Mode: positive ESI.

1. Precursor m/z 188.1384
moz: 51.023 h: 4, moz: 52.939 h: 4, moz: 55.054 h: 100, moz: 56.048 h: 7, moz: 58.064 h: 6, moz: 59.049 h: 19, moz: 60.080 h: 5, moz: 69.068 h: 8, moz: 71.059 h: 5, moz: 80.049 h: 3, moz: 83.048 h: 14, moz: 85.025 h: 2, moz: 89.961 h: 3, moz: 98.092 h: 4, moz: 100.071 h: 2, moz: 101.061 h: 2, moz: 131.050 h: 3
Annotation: Likely formula C8H17N3O2 ([M+H]+, ion C8H18N3O2+). RT 0.8 min.
Assigned peaks: 55.054 = C4H7+; 58.064 = C3H8N+; 59.049 = C3H7O+; 60.080 = C3H10N+; 71.059 = C3H7N2+; 83.048 = C5H7O+

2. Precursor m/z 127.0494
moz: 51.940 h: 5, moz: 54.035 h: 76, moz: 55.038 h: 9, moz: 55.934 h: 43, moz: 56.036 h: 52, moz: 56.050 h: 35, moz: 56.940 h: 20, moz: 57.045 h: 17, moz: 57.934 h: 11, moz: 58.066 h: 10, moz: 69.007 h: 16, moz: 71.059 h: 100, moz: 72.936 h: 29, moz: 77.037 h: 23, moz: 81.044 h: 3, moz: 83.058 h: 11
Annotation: Likely formula C5H6N2O2 ([M+H]+, ion C5H7N2O2+). RT 0.5 min.
Assigned peaks: 54.035 = C3H4N+ (loss of C2H3NO2); 56.050 = C3H6N+ (loss of C2HNO2); 57.045 = C2H5N2+ (loss of C3H2O2); 71.059 = C3H7N2+ (loss of C2O2)

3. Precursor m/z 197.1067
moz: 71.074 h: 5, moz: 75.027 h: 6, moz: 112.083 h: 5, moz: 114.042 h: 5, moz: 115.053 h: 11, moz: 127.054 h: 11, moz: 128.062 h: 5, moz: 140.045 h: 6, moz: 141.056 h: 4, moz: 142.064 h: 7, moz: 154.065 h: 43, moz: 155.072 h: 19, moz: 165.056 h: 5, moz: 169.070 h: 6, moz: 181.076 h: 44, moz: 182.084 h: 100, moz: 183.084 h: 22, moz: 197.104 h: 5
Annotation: Likely formula C13H12N2 ([M+H]+, ion C13H13N2+). RT 1.3 min.
Ranked candidates for C13H12N2 [M+H]+: 0.43 Ethylbeta-carboline, CCc1nccc2c1[nH]c1ccccc12; 0.57 not listed
Assigned peaks: 115.053 = C9H7+ (loss of C4H6N2); 127.054 = C10H7+ (loss of C3H6N2); 142.064 = C10H8N+ (loss of C3H5N); 154.065 = C11H8N+ (loss of C2H5N); 181.076 = C12H9N2+ (loss of CH4)

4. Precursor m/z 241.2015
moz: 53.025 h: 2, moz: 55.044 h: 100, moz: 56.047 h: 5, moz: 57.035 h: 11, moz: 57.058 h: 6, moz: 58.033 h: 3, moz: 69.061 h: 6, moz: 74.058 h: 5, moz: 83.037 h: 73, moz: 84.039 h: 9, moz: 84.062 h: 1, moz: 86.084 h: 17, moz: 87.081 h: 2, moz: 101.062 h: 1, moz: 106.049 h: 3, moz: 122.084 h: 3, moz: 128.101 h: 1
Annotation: Not annotated. RT 1.0 min.

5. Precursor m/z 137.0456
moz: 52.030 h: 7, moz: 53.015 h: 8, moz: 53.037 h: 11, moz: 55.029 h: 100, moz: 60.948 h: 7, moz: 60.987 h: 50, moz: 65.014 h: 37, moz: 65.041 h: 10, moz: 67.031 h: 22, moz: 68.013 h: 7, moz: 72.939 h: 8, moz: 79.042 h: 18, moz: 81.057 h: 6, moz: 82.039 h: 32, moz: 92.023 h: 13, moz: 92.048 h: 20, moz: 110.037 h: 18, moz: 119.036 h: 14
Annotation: Likely formula C5H4N4O ([M+H]+, ion C5H5N4O+). RT 0.4 min.
Ranked candidates for C5H4N4O [M+H]+: 0.29 Hypoxanthine, Oc1ncnc2nc[nH]c12; 0.21 Allopurinol, Oc1ncnc2n[nH]cc12; 0.06 8H-purin-2-ol, Oc1ncc2c(n1)=NCN=2; 0.04 1H-imidazo[4,5-d][1,2,6]oxadiazepine, C1=NOC=Nc2nc[nH]c21; 0.40 not listed
Assigned peaks: 55.029 = C2H3N2+ (loss of C3H2N2O); 65.014 = C3HN2+ (loss of C2H4N2O); 68.013 = C3H2NO+ (loss of C2H3N3); 82.039 = C3H4N3+ (loss of C2HNO); 92.023 = C4H2N3+ (loss of CH3NO); 119.036 = C5H3N4+ (loss of H2O)

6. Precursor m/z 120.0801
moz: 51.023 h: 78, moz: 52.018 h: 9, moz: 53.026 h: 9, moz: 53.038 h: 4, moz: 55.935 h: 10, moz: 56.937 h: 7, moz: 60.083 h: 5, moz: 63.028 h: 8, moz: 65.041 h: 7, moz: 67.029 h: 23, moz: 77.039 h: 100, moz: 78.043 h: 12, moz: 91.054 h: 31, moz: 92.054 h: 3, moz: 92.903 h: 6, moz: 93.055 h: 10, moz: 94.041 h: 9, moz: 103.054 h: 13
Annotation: The ion is C8H10N+. RT 0.5 min.
Assigned peaks: 51.023 = C4H3+ (loss of C4H7N); 52.018 = C3H2N+ (loss of C5H8); 77.039 = C6H5+ (loss of C2H5N); 91.054 = C7H7+ (loss of CH3N); 103.054 = C8H7+ (loss of NH3)

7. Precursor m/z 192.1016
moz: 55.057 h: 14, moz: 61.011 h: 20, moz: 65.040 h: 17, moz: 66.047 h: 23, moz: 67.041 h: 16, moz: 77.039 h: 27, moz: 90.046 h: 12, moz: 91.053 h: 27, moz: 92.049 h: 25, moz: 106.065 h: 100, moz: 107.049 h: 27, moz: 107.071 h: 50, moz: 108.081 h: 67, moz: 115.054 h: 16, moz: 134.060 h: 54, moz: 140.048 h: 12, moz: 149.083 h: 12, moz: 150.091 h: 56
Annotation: The ion is C11H14NO2+. RT 1.2 min.
Assigned peaks: 65.040 = C5H5+; 77.039 = C6H5+; 91.053 = C7H7+; 92.049 = C6H6N+; 106.065 = C7H8N+ (loss of C4H6O2); 107.049 = C7H7O+ (loss of C4H7NO); 108.081 = C7H10N+ (loss of C4H4O2); 115.054 = C9H7+ (loss of C2H7NO2); 134.060 = C8H8NO+ (loss of C3H6O); 140.048 = C10H6N+ (loss of CH8O2); 150.091 = C9H12NO+ (loss of C2H2O)

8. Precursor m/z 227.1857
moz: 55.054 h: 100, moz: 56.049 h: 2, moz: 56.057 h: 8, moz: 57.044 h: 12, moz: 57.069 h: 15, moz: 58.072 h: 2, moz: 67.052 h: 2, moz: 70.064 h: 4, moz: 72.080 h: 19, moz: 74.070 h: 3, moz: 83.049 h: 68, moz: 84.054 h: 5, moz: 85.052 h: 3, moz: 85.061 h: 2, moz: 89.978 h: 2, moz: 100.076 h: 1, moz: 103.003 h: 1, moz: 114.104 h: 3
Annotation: Likely formula C11H22N4O ([M+H]+, ion C11H23N4O+). RT 0.8 min.
Assigned peaks: 55.054 = C4H7+; 57.044 = C2H5N2+; 57.069 = C4H9+; 72.080 = C4H10N+; 83.049 = C5H7O+

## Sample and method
Species named by the depositors: Marine sponges, algae and tunicates
Study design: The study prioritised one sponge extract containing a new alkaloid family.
Run details: extract: n-BuOH partition of EtOH extract; material: marine sponge n-BuOH extract; method: UPLC-QTOF MS/MS, Agilent 6545
Study: Marine Specimens Lab
Accession: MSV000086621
